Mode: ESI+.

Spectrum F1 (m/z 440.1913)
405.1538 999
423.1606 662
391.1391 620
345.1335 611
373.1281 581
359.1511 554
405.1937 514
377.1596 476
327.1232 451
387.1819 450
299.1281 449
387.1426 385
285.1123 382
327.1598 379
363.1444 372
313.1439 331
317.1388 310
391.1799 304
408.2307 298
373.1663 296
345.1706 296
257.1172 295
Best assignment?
Likely formula C21H26O9 ([M+NH4]+, ion C21H30NO9+). Confidence 0.97. RT 6.1 min.
Peak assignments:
- 405.1538: C21H25O8+ (H2O + NH3 lost)
- 391.1391: C20H23O8+ (CH7NO lost)
- 377.1596: C20H25O7+ (CH5NO2 lost)
- 373.1281: C20H21O7+ (CH9NO2 lost)
- 363.1444: C19H23O7+ (C2H7NO2 lost)
- 345.1706: C20H25O5+ (CH5NO4 lost)
- 345.1335: C19H21O6+ (C2H9NO3 lost)
- 327.1598: C20H23O4+
- 327.1232: C19H19O5+
- 317.1388: C18H21O5+
- 313.1439: C19H21O4+
- 299.1281: C18H19O4+
- 257.1172: C16H17O3+

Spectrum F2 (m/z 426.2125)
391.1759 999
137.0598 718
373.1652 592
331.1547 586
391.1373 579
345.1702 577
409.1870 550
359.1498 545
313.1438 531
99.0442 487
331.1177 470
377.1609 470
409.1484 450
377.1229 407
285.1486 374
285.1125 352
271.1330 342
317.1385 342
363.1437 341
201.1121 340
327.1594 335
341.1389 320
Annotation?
Likely formula C21H28O8 ([M+NH4]+, ion C21H32NO8+). Confidence 0.96. RT 6.1 min.
Peak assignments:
- 409.1870: C21H29O8+ (NH3 lost)
- 391.1759: C21H27O7+ (H2O + NH3 lost)
- 377.1609: C20H25O7+ (CH7NO lost)
- 373.1652: C21H25O6+ (2 H2O + NH3 lost)
- 363.1437: C19H23O7+ (C2H9NO lost)
- 359.1498: C20H23O6+ (CH9NO2 lost)
- 345.1702: C20H25O5+ (CH7NO3 lost)
- 341.1389: C20H21O5+ (CH11NO3 lost)
- 331.1547: C19H23O5+ (C2H9NO3 lost)
- 331.1177: C18H19O6+ (C3H13NO2 lost)
- 327.1594: C20H23O4+ (CH9NO4 lost)
- 317.1385: C18H21O5+
- 313.1438: C19H21O4+
- 285.1486: C18H21O3+
- 201.1121: C10H17O4+
- 137.0598: C8H9O2+
- 99.0442: C5H7O2+

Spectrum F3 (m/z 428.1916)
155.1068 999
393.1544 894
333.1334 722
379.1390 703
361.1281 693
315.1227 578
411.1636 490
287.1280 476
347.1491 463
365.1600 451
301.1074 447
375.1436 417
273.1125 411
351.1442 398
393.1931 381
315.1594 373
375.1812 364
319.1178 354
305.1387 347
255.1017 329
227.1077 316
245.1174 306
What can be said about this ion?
Likely formula C20H26O9 ([M+NH4]+, ion C20H30NO9+). Confidence 0.95. RT 6.1 min.
Peak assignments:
- 393.1544: C20H25O8+ (H2O + NH3 lost)
- 379.1390: C19H23O8+ (CH7NO lost)
- 375.1436: C20H23O7+ (2 H2O + NH3 lost)
- 365.1600: C19H25O7+ (CH5NO2 lost)
- 361.1281: C19H21O7+ (CH9NO2 lost)
- 351.1442: C18H23O7+ (C2H7NO2 lost)
- 347.1491: C19H23O6+ (CH7NO3 lost)
- 333.1334: C18H21O6+ (C2H9NO3 lost)
- 319.1178: C17H19O6+
- 315.1594: C19H23O4+
- 315.1227: C18H19O5+
- 305.1387: C17H21O5+
- 301.1074: C17H17O5+
- 287.1280: C17H19O4+
- 245.1174: C15H17O3+
- 227.1077: C15H15O2+
- 155.1068: C9H15O2+

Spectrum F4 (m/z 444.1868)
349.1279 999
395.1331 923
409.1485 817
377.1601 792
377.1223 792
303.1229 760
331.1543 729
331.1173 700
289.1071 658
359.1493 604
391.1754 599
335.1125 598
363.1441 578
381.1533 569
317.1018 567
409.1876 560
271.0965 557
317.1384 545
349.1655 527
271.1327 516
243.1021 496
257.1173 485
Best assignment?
Likely formula C20H26O10 ([M+NH4]+, ion C20H30NO10+). Confidence 0.98. RT 6.2 min.
Peak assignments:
- 409.1485: C20H25O9+ (H2O + NH3 lost)
- 395.1331: C19H23O9+ (CH7NO lost)
- 377.1223: C19H21O8+ (CH9NO2 lost)
- 363.1441: C19H23O7+ (CH7NO3 lost)
- 349.1655: C19H25O6+ (CH5NO4 lost)
- 349.1279: C18H21O7+ (C2H9NO3 lost)
- 335.1125: C17H19O7+
- 331.1543: C19H23O5+
- 331.1173: C18H19O6+
- 317.1384: C18H21O5+
- 317.1018: C17H17O6+
- 303.1229: C17H19O5+
- 271.1327: C17H19O3+
- 243.1021: C15H15O3+

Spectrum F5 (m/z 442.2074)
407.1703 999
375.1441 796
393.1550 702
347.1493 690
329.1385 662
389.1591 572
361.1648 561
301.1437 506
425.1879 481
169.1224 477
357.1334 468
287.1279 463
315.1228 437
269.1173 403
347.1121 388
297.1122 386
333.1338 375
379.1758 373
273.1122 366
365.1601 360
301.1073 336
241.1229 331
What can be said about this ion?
Likely formula C21H28O9 ([M+NH4]+, ion C21H32NO9+). Confidence 0.97. RT 6.2 min.
Peak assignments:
- 407.1703: C21H27O8+ (H2O + NH3 lost)
- 393.1550: C20H25O8+ (CH7NO lost)
- 389.1591: C21H25O7+ (2 H2O + NH3 lost)
- 379.1758: C20H27O7+ (CH5NO2 lost)
- 375.1441: C20H23O7+ (CH9NO2 lost)
- 365.1601: C19H25O7+ (C2H7NO2 lost)
- 361.1648: C20H25O6+ (CH7NO3 lost)
- 357.1334: C20H21O6+ (CH11NO3 lost)
- 347.1493: C19H23O6+ (C2H9NO3 lost)
- 347.1121: C18H19O7+ (C3H13NO2 lost)
- 333.1338: C18H21O6+
- 329.1385: C19H21O5+
- 315.1228: C18H19O5+
- 301.1437: C18H21O4+
- 297.1122: C18H17O4+
- 241.1229: C16H17O2+
- 169.1224: C10H17O2+

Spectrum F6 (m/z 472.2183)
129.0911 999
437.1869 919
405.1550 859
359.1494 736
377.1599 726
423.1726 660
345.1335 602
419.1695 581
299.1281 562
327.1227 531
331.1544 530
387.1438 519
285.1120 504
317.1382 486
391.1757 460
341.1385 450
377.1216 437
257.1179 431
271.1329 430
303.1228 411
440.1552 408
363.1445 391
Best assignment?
Likely formula C22H30O10 ([M+NH4]+, ion C22H34NO10+). Confidence 0.97. RT 6.2 min.
Peak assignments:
- 419.1695: C22H27O8+ (2 H2O + NH3 lost)
- 405.1550: C21H25O8+ (CH9NO2 lost)
- 391.1757: C21H27O7+ (CH7NO3 lost)
- 387.1438: C21H23O7+ (CH11NO3 lost)
- 377.1599: C20H25O7+ (C2H9NO3 lost)
- 363.1445: C19H23O7+
- 359.1494: C20H23O6+
- 345.1335: C19H21O6+
- 341.1385: C20H21O5+
- 331.1544: C19H23O5+
- 327.1227: C19H19O5+
- 257.1179: C16H17O3+
- 129.0911: C7H13O2+

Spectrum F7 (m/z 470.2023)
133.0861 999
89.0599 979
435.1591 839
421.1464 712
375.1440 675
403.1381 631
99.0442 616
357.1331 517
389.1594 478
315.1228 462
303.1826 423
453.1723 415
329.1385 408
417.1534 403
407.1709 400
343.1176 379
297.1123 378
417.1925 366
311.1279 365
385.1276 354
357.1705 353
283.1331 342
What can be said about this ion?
The ion is C22H32NO10+. Confidence 1.00. RT 6.2 min.
Peak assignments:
- 407.1709: C21H27O8+ (CH5NO2 lost)
- 403.1381: C21H23O8+ (CH9NO2 lost)
- 389.1594: C21H25O7+ (CH7NO3 lost)
- 385.1276: C21H21O7+ (CH11NO3 lost)
- 375.1440: C20H23O7+ (C2H9NO3 lost)
- 357.1705: C21H25O5+
- 357.1331: C20H21O6+
- 343.1176: C19H19O6+
- 329.1385: C19H21O5+
- 311.1279: C19H19O4+
- 303.1826: C18H25NO3+•
- 133.0861: C6H13O3+
- 99.0442: C5H7O2+
- 89.0599: C4H9O2+

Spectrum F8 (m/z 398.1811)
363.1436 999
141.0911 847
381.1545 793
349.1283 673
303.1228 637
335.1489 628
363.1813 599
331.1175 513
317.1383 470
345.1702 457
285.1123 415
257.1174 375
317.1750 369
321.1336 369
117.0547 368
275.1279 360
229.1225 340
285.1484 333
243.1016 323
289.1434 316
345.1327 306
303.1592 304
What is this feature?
Likely formula C19H24O8 ([M+NH4]+, ion C19H28NO8+). Confidence 0.98. RT 6.2 min.
Peak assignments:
- 381.1545: C19H25O8+ (NH3 lost)
- 363.1436: C19H23O7+ (H2O + NH3 lost)
- 349.1283: C18H21O7+ (CH7NO lost)
- 345.1327: C19H21O6+ (2 H2O + NH3 lost)
- 335.1489: C18H23O6+ (CH5NO2 lost)
- 331.1175: C18H19O6+ (CH9NO2 lost)
- 321.1336: C17H21O6+ (C2H7NO2 lost)
- 317.1383: C18H21O5+ (CH7NO3 lost)
- 303.1592: C18H23O4+ (CH5NO4 lost)
- 303.1228: C17H19O5+ (C2H9NO3 lost)
- 289.1434: C17H21O4+
- 285.1484: C18H21O3+
- 285.1123: C17H17O4+
- 275.1279: C16H19O4+
- 257.1174: C16H17O3+
- 229.1225: C15H17O2+
- 141.0911: C8H13O2+
- 117.0547: C5H9O3+

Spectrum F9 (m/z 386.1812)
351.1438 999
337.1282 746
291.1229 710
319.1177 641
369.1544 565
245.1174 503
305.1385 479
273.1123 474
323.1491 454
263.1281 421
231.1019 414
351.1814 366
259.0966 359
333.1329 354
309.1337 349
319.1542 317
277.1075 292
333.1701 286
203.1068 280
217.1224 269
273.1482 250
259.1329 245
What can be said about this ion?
Likely formula C18H24O8 ([M+NH4]+, ion C18H28NO8+). Confidence 0.99. RT 6.2 min.
Peak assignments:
- 369.1544: C18H25O8+ (NH3 lost)
- 351.1438: C18H23O7+ (H2O + NH3 lost)
- 337.1282: C17H21O7+ (CH7NO lost)
- 333.1329: C18H21O6+ (2 H2O + NH3 lost)
- 323.1491: C17H23O6+ (CH5NO2 lost)
- 319.1177: C17H19O6+ (CH9NO2 lost)
- 309.1337: C16H21O6+ (C2H7NO2 lost)
- 305.1385: C17H21O5+ (CH7NO3 lost)
- 291.1229: C16H19O5+ (C2H9NO3 lost)
- 277.1075: C15H17O5+
- 273.1482: C17H21O3+
- 273.1123: C16H17O4+
- 263.1281: C15H19O4+
- 259.1329: C16H19O3+
- 259.0966: C15H15O4+
- 245.1174: C15H17O3+
- 217.1224: C14H17O2+
- 203.1068: C13H15O2+

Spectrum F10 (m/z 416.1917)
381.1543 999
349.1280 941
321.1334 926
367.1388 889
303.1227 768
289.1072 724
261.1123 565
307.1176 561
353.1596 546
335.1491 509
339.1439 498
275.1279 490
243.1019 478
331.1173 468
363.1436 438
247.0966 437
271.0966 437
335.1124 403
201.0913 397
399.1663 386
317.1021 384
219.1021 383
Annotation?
Likely formula C19H26O9 ([M+NH4]+, ion C19H30NO9+). Confidence 0.99. RT 6.2 min.
Peak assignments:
- 399.1663: C19H27O9+ (NH3 lost)
- 381.1543: C19H25O8+ (H2O + NH3 lost)
- 367.1388: C18H23O8+ (CH7NO lost)
- 363.1436: C19H23O7+ (2 H2O + NH3 lost)
- 353.1596: C18H25O7+ (CH5NO2 lost)
- 349.1280: C18H21O7+ (CH9NO2 lost)
- 339.1439: C17H23O7+ (C2H7NO2 lost)
- 335.1491: C18H23O6+ (CH7NO3 lost)
- 335.1124: C17H19O7+ (C2H11NO2 lost)
- 331.1173: C18H19O6+ (CH11NO3 lost)
- 321.1334: C17H21O6+ (C2H9NO3 lost)
- 317.1021: C17H17O6+ (C2H13NO3 lost)
- 307.1176: C16H19O6+
- 303.1227: C17H19O5+
- 289.1072: C16H17O5+
- 275.1279: C16H19O4+
- 271.0966: C16H15O4+
- 219.1021: C13H15O3+
- 201.0913: C13H13O2+

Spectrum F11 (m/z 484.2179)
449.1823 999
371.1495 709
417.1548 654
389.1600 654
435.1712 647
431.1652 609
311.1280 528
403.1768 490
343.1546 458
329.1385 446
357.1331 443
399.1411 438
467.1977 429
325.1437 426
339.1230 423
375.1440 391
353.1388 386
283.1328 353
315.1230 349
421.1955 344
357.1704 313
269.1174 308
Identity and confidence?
The ion is C23H34NO10+. Confidence 0.99. RT 6.2 min.
Peak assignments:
- 449.1823: C23H29O9+ (H2O + NH3 lost)
- 421.1955: C18H31NO10+•
- 417.1548: C22H25O8+ (CH9NO2 lost)
- 389.1600: C21H25O7+ (C2H9NO3 lost)
- 375.1440: C20H23O7+
- 371.1495: C21H23O6+
- 357.1704: C21H25O5+
- 357.1331: C20H21O6+
- 353.1388: C21H21O5+
- 343.1546: C20H23O5+
- 339.1230: C20H19O5+
- 325.1437: C20H21O4+

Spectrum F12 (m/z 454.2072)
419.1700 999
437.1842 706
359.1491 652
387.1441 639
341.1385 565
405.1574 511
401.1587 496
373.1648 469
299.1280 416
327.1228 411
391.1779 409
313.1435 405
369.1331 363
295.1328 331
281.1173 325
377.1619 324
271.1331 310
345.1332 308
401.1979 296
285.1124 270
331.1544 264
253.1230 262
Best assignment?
Likely formula C22H28O9 ([M+NH4]+, ion C22H32NO9+). Confidence 0.98. RT 6.2 min.
Peak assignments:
- 419.1700: C22H27O8+ (H2O + NH3 lost)
- 401.1587: C22H25O7+ (2 H2O + NH3 lost)
- 387.1441: C21H23O7+ (CH9NO2 lost)
- 373.1648: C21H25O6+ (CH7NO3 lost)
- 369.1331: C21H21O6+ (CH11NO3 lost)
- 359.1491: C20H23O6+ (C2H9NO3 lost)
- 345.1332: C19H21O6+
- 341.1385: C20H21O5+
- 331.1544: C19H23O5+
- 327.1228: C19H19O5+
- 313.1435: C19H21O4+
- 295.1328: C19H19O3+
- 271.1331: C17H19O3+

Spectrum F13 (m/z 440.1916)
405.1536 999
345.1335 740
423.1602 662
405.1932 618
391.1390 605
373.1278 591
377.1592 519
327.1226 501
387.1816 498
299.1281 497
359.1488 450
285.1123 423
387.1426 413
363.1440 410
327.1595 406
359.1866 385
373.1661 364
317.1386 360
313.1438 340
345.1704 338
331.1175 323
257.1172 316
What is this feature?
Likely formula C21H26O9 ([M+NH4]+, ion C21H30NO9+). Confidence 0.98. RT 6.2 min.
Peak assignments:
- 405.1536: C21H25O8+ (H2O + NH3 lost)
- 391.1390: C20H23O8+ (CH7NO lost)
- 377.1592: C20H25O7+ (CH5NO2 lost)
- 373.1278: C20H21O7+ (CH9NO2 lost)
- 363.1440: C19H23O7+ (C2H7NO2 lost)
- 359.1488: C20H23O6+ (CH7NO3 lost)
- 345.1704: C20H25O5+ (CH5NO4 lost)
- 345.1335: C19H21O6+ (C2H9NO3 lost)
- 331.1175: C18H19O6+
- 327.1595: C20H23O4+
- 327.1226: C19H19O5+
- 317.1386: C18H21O5+
- 313.1438: C19H21O4+
- 299.1281: C18H19O4+
- 257.1172: C16H17O3+

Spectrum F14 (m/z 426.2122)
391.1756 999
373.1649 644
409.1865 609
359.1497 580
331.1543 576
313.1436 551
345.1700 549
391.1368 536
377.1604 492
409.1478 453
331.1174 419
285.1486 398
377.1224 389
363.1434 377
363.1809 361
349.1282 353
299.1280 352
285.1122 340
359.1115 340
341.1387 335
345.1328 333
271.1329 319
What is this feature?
Likely formula C21H28O8 ([M+NH4]+, ion C21H32NO8+). Confidence 0.97. RT 6.2 min.
Peak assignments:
- 409.1865: C21H29O8+ (NH3 lost)
- 391.1756: C21H27O7+ (H2O + NH3 lost)
- 377.1604: C20H25O7+ (CH7NO lost)
- 373.1649: C21H25O6+ (2 H2O + NH3 lost)
- 363.1809: C20H27O6+ (CH5NO2 lost)
- 363.1434: C19H23O7+ (C2H9NO lost)
- 359.1497: C20H23O6+ (CH9NO2 lost)
- 349.1282: C18H21O7+ (C3H11NO lost)
- 345.1700: C20H25O5+ (CH7NO3 lost)
- 345.1328: C19H21O6+ (C2H11NO2 lost)
- 341.1387: C20H21O5+ (CH11NO3 lost)
- 331.1543: C19H23O5+ (C2H9NO3 lost)
- 331.1174: C18H19O6+ (C3H13NO2 lost)
- 313.1436: C19H21O4+
- 299.1280: C18H19O4+
- 285.1486: C18H21O3+

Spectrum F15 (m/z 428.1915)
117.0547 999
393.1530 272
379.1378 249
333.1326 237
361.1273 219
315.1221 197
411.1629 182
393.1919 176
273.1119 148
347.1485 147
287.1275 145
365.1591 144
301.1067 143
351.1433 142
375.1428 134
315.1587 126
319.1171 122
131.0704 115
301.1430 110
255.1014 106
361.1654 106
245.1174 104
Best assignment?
Likely formula C20H26O9 ([M+NH4]+, ion C20H30NO9+). Confidence 0.96. RT 6.2 min.
Peak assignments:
- 365.1591: C19H25O7+ (CH5NO2 lost)
- 351.1433: C18H23O7+ (C2H7NO2 lost)
- 347.1485: C19H23O6+ (CH7NO3 lost)
- 333.1326: C18H21O6+ (C2H9NO3 lost)
- 319.1171: C17H19O6+
- 315.1587: C19H23O4+
- 315.1221: C18H19O5+
- 301.1430: C18H21O4+
- 301.1067: C17H17O5+
- 287.1275: C17H19O4+
- 245.1174: C15H17O3+
- 131.0704: C6H11O3+
- 117.0547: C5H9O3+

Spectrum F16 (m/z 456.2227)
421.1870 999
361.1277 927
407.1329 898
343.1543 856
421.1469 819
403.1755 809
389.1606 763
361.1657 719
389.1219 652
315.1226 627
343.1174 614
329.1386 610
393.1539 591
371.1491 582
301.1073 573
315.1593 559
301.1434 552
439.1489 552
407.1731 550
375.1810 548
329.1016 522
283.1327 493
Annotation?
Likely formula C22H30O9 ([M+NH4]+, ion C22H34NO9+). Confidence 0.99. RT 6.2 min.
Peak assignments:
- 421.1870: C22H29O8+ (H2O + NH3 lost)
- 403.1755: C22H27O7+ (2 H2O + NH3 lost)
- 393.1539: C20H25O8+ (C2H9NO lost)
- 389.1606: C21H25O7+ (CH9NO2 lost)
- 375.1810: C21H27O6+ (CH7NO3 lost)
- 371.1491: C21H23O6+ (CH11NO3 lost)
- 361.1657: C20H25O6+ (C2H9NO3 lost)
- 361.1277: C19H21O7+ (C3H13NO2 lost)
- 343.1543: C20H23O5+
- 343.1174: C19H19O6+
- 329.1386: C19H21O5+
- 315.1593: C19H23O4+

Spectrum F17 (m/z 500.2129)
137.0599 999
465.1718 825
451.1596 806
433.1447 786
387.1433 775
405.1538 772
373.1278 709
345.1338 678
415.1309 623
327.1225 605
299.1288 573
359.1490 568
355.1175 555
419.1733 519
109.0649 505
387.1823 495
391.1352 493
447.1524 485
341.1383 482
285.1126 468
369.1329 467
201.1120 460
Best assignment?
Likely formula C23H30O11 ([M+NH4]+, ion C23H34NO11+). Confidence 0.97. RT 6.2 min.
Peak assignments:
- 451.1596: C22H27O10+ (CH7NO lost)
- 405.1538: C21H25O8+ (C2H9NO3 lost)
- 387.1433: C21H23O7+
- 373.1278: C20H21O7+
- 369.1329: C21H21O6+
- 359.1490: C20H23O6+
- 355.1175: C20H19O6+
- 341.1383: C20H21O5+
- 201.1120: C10H17O4+
- 137.0599: C8H9O2+
- 109.0649: C7H9O+

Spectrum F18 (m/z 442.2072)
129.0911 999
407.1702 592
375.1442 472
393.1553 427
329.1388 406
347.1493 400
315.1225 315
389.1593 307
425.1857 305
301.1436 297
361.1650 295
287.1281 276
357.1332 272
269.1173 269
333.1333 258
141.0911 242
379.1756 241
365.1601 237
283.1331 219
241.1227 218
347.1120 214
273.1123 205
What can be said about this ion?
Likely formula C21H28O9 ([M+NH4]+, ion C21H32NO9+). Confidence 0.96. RT 6.3 min.
Peak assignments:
- 407.1702: C21H27O8+ (H2O + NH3 lost)
- 393.1553: C20H25O8+ (CH7NO lost)
- 389.1593: C21H25O7+ (2 H2O + NH3 lost)
- 379.1756: C20H27O7+ (CH5NO2 lost)
- 375.1442: C20H23O7+ (CH9NO2 lost)
- 365.1601: C19H25O7+ (C2H7NO2 lost)
- 361.1650: C20H25O6+ (CH7NO3 lost)
- 357.1332: C20H21O6+ (CH11NO3 lost)
- 347.1493: C19H23O6+ (C2H9NO3 lost)
- 347.1120: C18H19O7+ (C3H13NO2 lost)
- 333.1333: C18H21O6+
- 329.1388: C19H21O5+
- 315.1225: C18H19O5+
- 301.1436: C18H21O4+
- 283.1331: C18H19O3+
- 241.1227: C16H17O2+
- 141.0911: C8H13O2+
- 129.0911: C7H13O2+

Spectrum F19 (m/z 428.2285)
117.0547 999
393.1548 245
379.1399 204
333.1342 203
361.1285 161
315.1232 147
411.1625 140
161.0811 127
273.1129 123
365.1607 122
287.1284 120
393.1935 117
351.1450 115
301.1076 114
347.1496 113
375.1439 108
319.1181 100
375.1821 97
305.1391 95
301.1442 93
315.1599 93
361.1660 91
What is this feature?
Likely formula C21H30O8 ([M+NH4]+, ion C21H34NO8+). Confidence 0.93. RT 6.3 min.
Peak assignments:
- 365.1607: C19H25O7+ (C2H9NO lost)
- 351.1450: C18H23O7+ (C3H11NO lost)
- 347.1496: C19H23O6+ (C2H11NO2 lost)
- 333.1342: C18H21O6+ (C3H13NO2 lost)
- 315.1599: C19H23O4+
- 315.1232: C18H19O5+
- 301.1442: C18H21O4+
- 161.0811: C7H13O4+
- 117.0547: C5H9O3+

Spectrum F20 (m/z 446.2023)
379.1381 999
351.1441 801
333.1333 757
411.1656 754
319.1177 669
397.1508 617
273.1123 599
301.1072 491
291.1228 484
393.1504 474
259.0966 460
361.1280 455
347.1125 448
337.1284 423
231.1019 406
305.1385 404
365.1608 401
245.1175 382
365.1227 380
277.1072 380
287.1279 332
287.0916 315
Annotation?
Likely formula C20H28O10 ([M+NH4]+, ion C20H32NO10+). Confidence 0.99. RT 6.3 min.
Peak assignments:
- 411.1656: C20H27O9+ (H2O + NH3 lost)
- 379.1381: C19H23O8+ (CH9NO2 lost)
- 365.1608: C19H25O7+ (CH7NO3 lost)
- 365.1227: C18H21O8+ (C2H11NO2 lost)
- 361.1280: C19H21O7+ (CH11NO3 lost)
- 351.1441: C18H23O7+ (C2H9NO3 lost)
- 347.1125: C18H19O7+ (C2H13NO3 lost)
- 337.1284: C17H21O7+
- 333.1333: C18H21O6+
- 319.1177: C17H19O6+
- 305.1385: C17H21O5+
- 301.1072: C17H17O5+
- 287.1279: C17H19O4+
- 245.1175: C15H17O3+
- 231.1019: C14H15O3+

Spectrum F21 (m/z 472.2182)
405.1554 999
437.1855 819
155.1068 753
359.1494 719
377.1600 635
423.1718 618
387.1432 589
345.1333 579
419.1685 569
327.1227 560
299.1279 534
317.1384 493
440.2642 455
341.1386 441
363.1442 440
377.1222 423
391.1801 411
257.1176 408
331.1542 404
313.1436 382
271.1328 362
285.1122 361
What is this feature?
Likely formula C22H30O10 ([M+NH4]+, ion C22H34NO10+). Confidence 0.95. RT 6.3 min.
Peak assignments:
- 405.1554: C21H25O8+ (CH9NO2 lost)
- 387.1432: C21H23O7+ (CH11NO3 lost)
- 377.1600: C20H25O7+ (C2H9NO3 lost)
- 363.1442: C19H23O7+
- 359.1494: C20H23O6+
- 345.1333: C19H21O6+
- 341.1386: C20H21O5+
- 331.1542: C19H23O5+
- 327.1227: C19H19O5+
- 313.1436: C19H21O4+
- 257.1176: C16H17O3+
- 155.1068: C9H15O2+

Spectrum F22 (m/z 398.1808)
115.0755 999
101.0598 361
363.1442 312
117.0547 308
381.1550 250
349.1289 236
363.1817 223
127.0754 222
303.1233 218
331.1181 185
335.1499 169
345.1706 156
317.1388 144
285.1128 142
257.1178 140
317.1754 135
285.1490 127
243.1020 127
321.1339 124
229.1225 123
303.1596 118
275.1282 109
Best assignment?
Likely formula C19H24O8 ([M+NH4]+, ion C19H28NO8+). Confidence 0.99. RT 6.3 min.
Peak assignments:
- 381.1550: C19H25O8+ (NH3 lost)
- 363.1442: C19H23O7+ (H2O + NH3 lost)
- 349.1289: C18H21O7+ (CH7NO lost)
- 335.1499: C18H23O6+ (CH5NO2 lost)
- 331.1181: C18H19O6+ (CH9NO2 lost)
- 321.1339: C17H21O6+ (C2H7NO2 lost)
- 317.1388: C18H21O5+ (CH7NO3 lost)
- 303.1596: C18H23O4+ (CH5NO4 lost)
- 303.1233: C17H19O5+ (C2H9NO3 lost)
- 285.1490: C18H21O3+
- 285.1128: C17H17O4+
- 275.1282: C16H19O4+
- 257.1178: C16H17O3+
- 229.1225: C15H17O2+
- 127.0754: C7H11O2+
- 117.0547: C5H9O3+
- 115.0755: C6H11O2+
- 101.0598: C5H9O2+

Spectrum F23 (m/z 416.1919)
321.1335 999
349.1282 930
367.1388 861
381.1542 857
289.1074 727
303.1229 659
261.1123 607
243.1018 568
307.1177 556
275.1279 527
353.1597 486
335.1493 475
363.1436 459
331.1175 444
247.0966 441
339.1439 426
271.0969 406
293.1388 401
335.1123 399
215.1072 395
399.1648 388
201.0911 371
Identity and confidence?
Likely formula C19H26O9 ([M+NH4]+, ion C19H30NO9+). Confidence 0.99. RT 6.3 min.
Peak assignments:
- 399.1648: C19H27O9+ (NH3 lost)
- 381.1542: C19H25O8+ (H2O + NH3 lost)
- 367.1388: C18H23O8+ (CH7NO lost)
- 363.1436: C19H23O7+ (2 H2O + NH3 lost)
- 353.1597: C18H25O7+ (CH5NO2 lost)
- 349.1282: C18H21O7+ (CH9NO2 lost)
- 339.1439: C17H23O7+ (C2H7NO2 lost)
- 335.1493: C18H23O6+ (CH7NO3 lost)
- 335.1123: C17H19O7+ (C2H11NO2 lost)
- 331.1175: C18H19O6+ (CH11NO3 lost)
- 321.1335: C17H21O6+ (C2H9NO3 lost)
- 307.1177: C16H19O6+
- 303.1229: C17H19O5+
- 293.1388: C16H21O5+
- 289.1074: C16H17O5+
- 275.1279: C16H19O4+
- 271.0969: C16H15O4+
- 215.1072: C14H15O2+
- 201.0911: C13H13O2+

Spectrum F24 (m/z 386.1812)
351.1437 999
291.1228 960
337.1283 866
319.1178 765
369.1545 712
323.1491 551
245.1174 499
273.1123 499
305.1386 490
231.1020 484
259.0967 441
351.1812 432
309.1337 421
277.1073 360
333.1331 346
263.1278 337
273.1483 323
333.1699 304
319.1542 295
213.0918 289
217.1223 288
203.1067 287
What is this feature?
Likely formula C18H24O8 ([M+NH4]+, ion C18H28NO8+). Confidence 0.99. RT 6.3 min.
Peak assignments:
- 369.1545: C18H25O8+ (NH3 lost)
- 351.1437: C18H23O7+ (H2O + NH3 lost)
- 337.1283: C17H21O7+ (CH7NO lost)
- 333.1331: C18H21O6+ (2 H2O + NH3 lost)
- 323.1491: C17H23O6+ (CH5NO2 lost)
- 319.1178: C17H19O6+ (CH9NO2 lost)
- 309.1337: C16H21O6+ (C2H7NO2 lost)
- 305.1386: C17H21O5+ (CH7NO3 lost)
- 291.1228: C16H19O5+ (C2H9NO3 lost)
- 277.1073: C15H17O5+
- 273.1483: C17H21O3+
- 273.1123: C16H17O4+
- 263.1278: C15H19O4+
- 259.0967: C15H15O4+
- 245.1174: C15H17O3+
- 217.1223: C14H17O2+
- 203.1067: C13H15O2+

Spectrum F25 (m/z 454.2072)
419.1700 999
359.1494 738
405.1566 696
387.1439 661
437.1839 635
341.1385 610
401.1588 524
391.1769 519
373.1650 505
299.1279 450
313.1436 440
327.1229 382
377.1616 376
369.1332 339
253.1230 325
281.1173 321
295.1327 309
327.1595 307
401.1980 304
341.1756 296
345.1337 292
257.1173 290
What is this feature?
Likely formula C22H28O9 ([M+NH4]+, ion C22H32NO9+). Confidence 0.99. RT 6.3 min.
Peak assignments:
- 419.1700: C22H27O8+ (H2O + NH3 lost)
- 401.1588: C22H25O7+ (2 H2O + NH3 lost)
- 387.1439: C21H23O7+ (CH9NO2 lost)
- 373.1650: C21H25O6+ (CH7NO3 lost)
- 369.1332: C21H21O6+ (CH11NO3 lost)
- 359.1494: C20H23O6+ (C2H9NO3 lost)
- 345.1337: C19H21O6+
- 341.1756: C21H25O4+
- 341.1385: C20H21O5+
- 327.1595: C20H23O4+
- 327.1229: C19H19O5+
- 313.1436: C19H21O4+
- 295.1327: C19H19O3+
- 257.1173: C16H17O3+

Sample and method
Source given for the study: Ocean Environmental Samples
Mass spectrometer: Q Exactive
Sample metadata: method: Q Exactive
Project: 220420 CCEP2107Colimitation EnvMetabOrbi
